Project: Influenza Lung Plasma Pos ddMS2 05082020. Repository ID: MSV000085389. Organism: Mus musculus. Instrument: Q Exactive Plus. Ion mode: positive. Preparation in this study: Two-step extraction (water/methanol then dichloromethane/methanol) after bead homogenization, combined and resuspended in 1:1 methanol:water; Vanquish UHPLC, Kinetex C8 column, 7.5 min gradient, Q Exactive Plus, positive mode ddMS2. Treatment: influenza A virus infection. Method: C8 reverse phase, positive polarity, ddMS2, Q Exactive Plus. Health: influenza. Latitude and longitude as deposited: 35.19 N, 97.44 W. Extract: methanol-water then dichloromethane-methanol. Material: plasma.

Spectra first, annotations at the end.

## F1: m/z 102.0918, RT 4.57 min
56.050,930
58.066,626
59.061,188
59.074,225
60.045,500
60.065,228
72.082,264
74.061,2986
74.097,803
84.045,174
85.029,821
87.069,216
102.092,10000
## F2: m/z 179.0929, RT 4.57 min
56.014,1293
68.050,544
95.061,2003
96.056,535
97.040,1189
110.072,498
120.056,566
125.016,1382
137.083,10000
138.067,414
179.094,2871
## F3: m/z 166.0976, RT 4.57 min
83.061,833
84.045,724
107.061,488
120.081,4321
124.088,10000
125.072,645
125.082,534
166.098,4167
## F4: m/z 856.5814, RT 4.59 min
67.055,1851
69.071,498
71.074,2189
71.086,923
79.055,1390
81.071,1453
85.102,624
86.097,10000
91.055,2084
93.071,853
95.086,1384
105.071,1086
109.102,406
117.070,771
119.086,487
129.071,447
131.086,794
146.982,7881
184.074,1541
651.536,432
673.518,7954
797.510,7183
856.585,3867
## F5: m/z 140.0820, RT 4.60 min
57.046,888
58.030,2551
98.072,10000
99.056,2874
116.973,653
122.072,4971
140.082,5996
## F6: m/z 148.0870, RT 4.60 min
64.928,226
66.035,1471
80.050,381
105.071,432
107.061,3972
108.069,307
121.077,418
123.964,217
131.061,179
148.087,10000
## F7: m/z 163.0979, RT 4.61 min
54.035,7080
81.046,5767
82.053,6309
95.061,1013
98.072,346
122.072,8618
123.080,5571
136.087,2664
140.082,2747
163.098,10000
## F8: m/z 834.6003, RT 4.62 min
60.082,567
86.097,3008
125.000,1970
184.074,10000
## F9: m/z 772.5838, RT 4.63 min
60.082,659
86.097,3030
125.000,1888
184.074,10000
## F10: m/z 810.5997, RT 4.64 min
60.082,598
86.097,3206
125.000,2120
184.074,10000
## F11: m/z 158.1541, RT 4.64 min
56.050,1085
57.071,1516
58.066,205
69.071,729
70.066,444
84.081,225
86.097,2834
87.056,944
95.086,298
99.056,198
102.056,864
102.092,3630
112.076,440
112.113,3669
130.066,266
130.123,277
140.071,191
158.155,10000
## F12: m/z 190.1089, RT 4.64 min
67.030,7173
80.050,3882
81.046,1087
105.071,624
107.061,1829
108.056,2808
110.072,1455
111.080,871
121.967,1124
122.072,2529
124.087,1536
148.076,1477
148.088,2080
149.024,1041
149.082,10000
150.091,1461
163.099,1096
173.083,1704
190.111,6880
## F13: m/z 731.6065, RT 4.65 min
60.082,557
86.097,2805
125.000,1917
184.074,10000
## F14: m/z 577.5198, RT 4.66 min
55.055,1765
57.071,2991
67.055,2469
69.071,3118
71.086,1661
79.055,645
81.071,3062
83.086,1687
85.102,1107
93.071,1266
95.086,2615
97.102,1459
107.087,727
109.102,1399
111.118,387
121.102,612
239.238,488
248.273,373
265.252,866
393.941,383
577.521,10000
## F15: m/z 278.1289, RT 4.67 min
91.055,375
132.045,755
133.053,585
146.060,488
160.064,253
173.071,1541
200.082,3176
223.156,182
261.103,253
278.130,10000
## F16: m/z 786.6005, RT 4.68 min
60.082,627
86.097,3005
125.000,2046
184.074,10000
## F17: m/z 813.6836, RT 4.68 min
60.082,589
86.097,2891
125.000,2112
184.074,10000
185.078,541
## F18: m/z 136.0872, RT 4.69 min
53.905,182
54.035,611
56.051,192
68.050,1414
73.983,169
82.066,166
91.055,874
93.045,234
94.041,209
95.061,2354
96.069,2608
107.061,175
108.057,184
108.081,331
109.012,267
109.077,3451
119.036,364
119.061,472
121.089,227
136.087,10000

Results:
F1 (102.0918): The ion is C5H12NO+.
Assigned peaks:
m/z 102.092 C5H12NO+ (precursor)
m/z 74.097 C4H12N+ (loss of CO)
m/z 74.061 C3H8NO+ (loss of C2H4)
m/z 72.082 C4H10N+ (loss of CH2O)
m/z 60.045 C2H6NO+ (loss of C3H6)
m/z 58.066 C3H8N+ (loss of C2H4O)
m/z 56.050 C3H6N+ (loss of C2H6O)
F2 (179.0929): The ion is C8H11N4O+.
Assigned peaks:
m/z 179.094 C8H11N4O+ (precursor)
m/z 138.067 C6H8N3O+ (loss of C2H3N)
m/z 137.083 C6H9N4+ (loss of C2H2O)
m/z 120.056 C6H6N3+ (loss of C2H5NO)
m/z 110.072 C5H8N3+ (loss of C3H3NO)
m/z 97.040 C4H5N2O+ (loss of C4H6N2)
m/z 96.056 C4H6N3+ (loss of C4H5NO)
m/z 95.061 C5H7N2+ (loss of C3H4N2O)
m/z 68.050 C4H6N+
m/z 56.014 C2H2NO+
F3 (166.0976): C8H12N3O+; most likely C8H11N3O as [M+H]+. No structure assigned.
Assigned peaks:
m/z 166.098 C8H12N3O+ (precursor)
m/z 125.072 C6H9N2O+ (loss of C2H3N)
m/z 124.088 C6H10N3+ (loss of C2H2O)
m/z 107.061 C6H7N2+ (loss of C2H5NO)
m/z 84.045 C4H6NO+ (loss of C4H6N2)
m/z 83.061 C4H7N2+ (loss of C4H5NO)
Candidates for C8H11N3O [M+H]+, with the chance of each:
N-(4,6-dimethylpyrimidin-2-yl)acetamide, CC(=O)Nc1nc(C)cc(C)n1, p=0.10
other, p=0.90
F4 (856.5814): C48H84NNaO8P+; most likely C48H84NO8P as [M+Na]+. No structure assigned.
Assigned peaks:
m/z 856.585 C48H84NNaO8P+ (precursor)
m/z 146.982 C2H5NaO4P+
m/z 131.086 C10H11+
m/z 129.071 C10H9+
m/z 119.086 C9H11+
m/z 117.070 C9H9+
m/z 109.102 C8H13+
m/z 105.071 C8H9+
m/z 95.086 C7H11+
m/z 93.071 C7H9+
m/z 91.055 C7H7+
m/z 86.097 C5H12N+
m/z 85.102 C6H13+
m/z 81.071 C6H9+
m/z 79.055 C6H7+
m/z 71.086 C5H11+
m/z 69.071 C5H9+
m/z 67.055 C5H7+
F5 (140.0820): The ion is C6H10N3O+. Class: Organonitrogen compounds.
Assigned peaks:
m/z 140.082 C6H10N3O+ (precursor)
m/z 122.072 C6H8N3+ (loss of H2O)
m/z 99.056 C4H7N2O+ (loss of C2H3N)
m/z 98.072 C4H8N3+ (loss of C2H2O)
m/z 58.030 C2H4NO+ (loss of C4H6N2)
m/z 57.046 C2H5N2+ (loss of C4H5NO)
F6 (148.0870): The ion is C8H10N3+.
Assigned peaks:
m/z 148.087 C8H10N3+ (precursor)
m/z 131.061 C8H7N2+ (loss of NH3)
m/z 121.077 C7H9N2+ (loss of HCN)
m/z 107.061 C6H7N2+ (loss of C2H3N)
m/z 80.050 C5H6N+ (loss of C3H4N2)
m/z 66.035 C4H4N+ (loss of C4H6N2)
F7 (163.0979): The ion is C8H11N4+.
Assigned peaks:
m/z 163.098 C8H11N4+ (precursor)
m/z 136.087 C7H10N3+ (loss of HCN)
m/z 123.080 C6H9N3+•
m/z 122.072 C6H8N3+ (loss of C2H3N)
m/z 98.072 C4H8N3+ (loss of C4H3N)
m/z 95.061 C5H7N2+ (loss of C3H4N2)
m/z 81.046 C4H5N2+ (loss of C4H6N2)
m/z 54.035 C3H4N+
F8 (834.6003): phosphatidylcholine; PC 40:6; C48H84NO8P; [M+H]+. Sum composition; the individual chains are not resolved.
Assigned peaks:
m/z 184.074 C5H15NO4P+
m/z 125.000 C2H6O4P+
m/z 86.097 C5H12N+
m/z 60.082 C3H10N+
F9 (772.5838): The ion is C43H83NO8P+.
Assigned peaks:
m/z 184.074 C5H15NO4P+
m/z 125.000 C2H6O4P+
m/z 86.097 C5H12N+
m/z 60.082 C3H10N+
F10 (810.5997): phosphatidylcholine; PC 38:4; C46H84NO8P; [M+H]+.
Assigned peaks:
m/z 184.074 C5H15NO4P+
m/z 125.000 C2H6O4P+
m/z 86.097 C5H12N+
m/z 60.082 C3H10N+
F11 (158.1541): C9H20NO+; most likely C9H19NO as [M+H]+. No structure assigned.
Assigned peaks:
m/z 158.155 C9H20NO+ (precursor)
m/z 130.123 C7H16NO+ (loss of C2H4)
m/z 112.113 C7H14N+ (loss of C2H6O)
m/z 102.092 C5H12NO+ (loss of C4H8)
m/z 95.086 C7H11+ (loss of C2H9NO)
m/z 86.097 C5H12N+ (loss of C4H8O)
m/z 84.081 C5H10N+ (loss of C4H10O)
m/z 70.066 C4H8N+ (loss of C5H12O)
m/z 69.071 C5H9+ (loss of C4H11NO)
m/z 58.066 C3H8N+
m/z 57.071 C4H9+
m/z 56.050 C3H6N+
F12 (190.1089): The ion is C9H12N5+.
Assigned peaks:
m/z 190.111 C9H12N5+ (precursor)
m/z 173.083 C9H9N4+ (loss of NH3)
m/z 163.099 C8H11N4+ (loss of HCN)
m/z 150.091 C7H10N4+•
m/z 149.082 C7H9N4+ (loss of C2H3N)
m/z 148.088 C8H10N3+ (loss of CH2N2)
m/z 148.076 C7H8N4+•
m/z 124.087 C6H10N3+ (loss of C3H2N2)
m/z 122.072 C6H8N3+ (loss of C3H4N2)
m/z 110.072 C5H8N3+ (loss of C4H4N2)
m/z 108.056 C5H6N3+ (loss of C4H6N2)
m/z 107.061 C6H7N2+ (loss of C3H5N3)
m/z 81.046 C4H5N2+
m/z 80.050 C5H6N+
m/z 67.030 C3H3N2+
F13 (731.6065): SM 36:1;O2, C41H83N2O6P, [M+H]+; sphingomyelin by its class-specific fragments.
Assigned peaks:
m/z 184.074 C5H15NO4P+
m/z 125.000 C2H6O4P+
m/z 86.097 C5H12N+
m/z 60.082 C3H10N+
F14 (577.5198): The ion is C37H69O4+.
Assigned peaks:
m/z 577.521 C37H69O4+ (precursor)
m/z 239.238 C16H31O+
m/z 121.102 C9H13+
m/z 111.118 C8H15+
m/z 109.102 C8H13+
m/z 107.087 C8H11+
m/z 97.102 C7H13+
m/z 95.086 C7H11+
m/z 93.071 C7H9+
m/z 85.102 C6H13+
m/z 83.086 C6H11+
m/z 81.071 C6H9+
m/z 79.055 C6H7+
m/z 71.086 C5H11+
m/z 69.071 C5H9+
m/z 67.055 C5H7+
m/z 57.071 C4H9+
m/z 55.055 C4H7+
F15 (278.1289): Level 3: C17H15N3O | [M+H]+ | Coelenteramine or isomer | Nc1ncc(-c2ccc(O)cc2)nc1Cc1ccccc1.
Assigned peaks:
m/z 278.130 C17H16N3O+ (precursor)
m/z 261.103 C17H13N2O+ (loss of NH3)
m/z 200.082 C11H10N3O+ (loss of C6H6)
m/z 173.071 C10H9N2O+
m/z 146.060 C9H8NO+
m/z 132.045 C8H6NO+
F16 (786.6005): PC 36:2, C44H84NO8P, [M+H]+; phosphatidylcholine by its class-specific fragments. Sum composition; the individual chains are not resolved.
Assigned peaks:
m/z 184.074 C5H15NO4P+
m/z 125.000 C2H6O4P+
m/z 86.097 C5H12N+
m/z 60.082 C3H10N+
F17 (813.6836): SM 42:2;O2, C47H93N2O6P, [M+H]+; sphingomyelin by its class-specific fragments.
Assigned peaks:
m/z 184.074 C5H15NO4P+
m/z 125.000 C2H6O4P+
m/z 86.097 C5H12N+
m/z 60.082 C3H10N+
F18 (136.0872): The ion is C7H10N3+.
Assigned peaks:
m/z 136.087 C7H10N3+ (precursor)
m/z 119.061 C7H7N2+ (loss of NH3)
m/z 109.077 C6H9N2+ (loss of HCN)
m/z 108.057 C5H6N3+ (loss of C2H4)
m/z 107.061 C6H7N2+ (loss of CH3N)
m/z 95.061 C5H7N2+ (loss of C2H3N)
m/z 94.041 C4H4N3+ (loss of C3H6)
m/z 93.045 C5H5N2+ (loss of C2H5N)
m/z 82.066 C5H8N+ (loss of C2H2N2)
m/z 68.050 C4H6N+ (loss of C3H4N2)
m/z 56.051 C3H6N+ (loss of C4H4N2)
m/z 54.035 C3H4N+ (loss of C4H6N2)
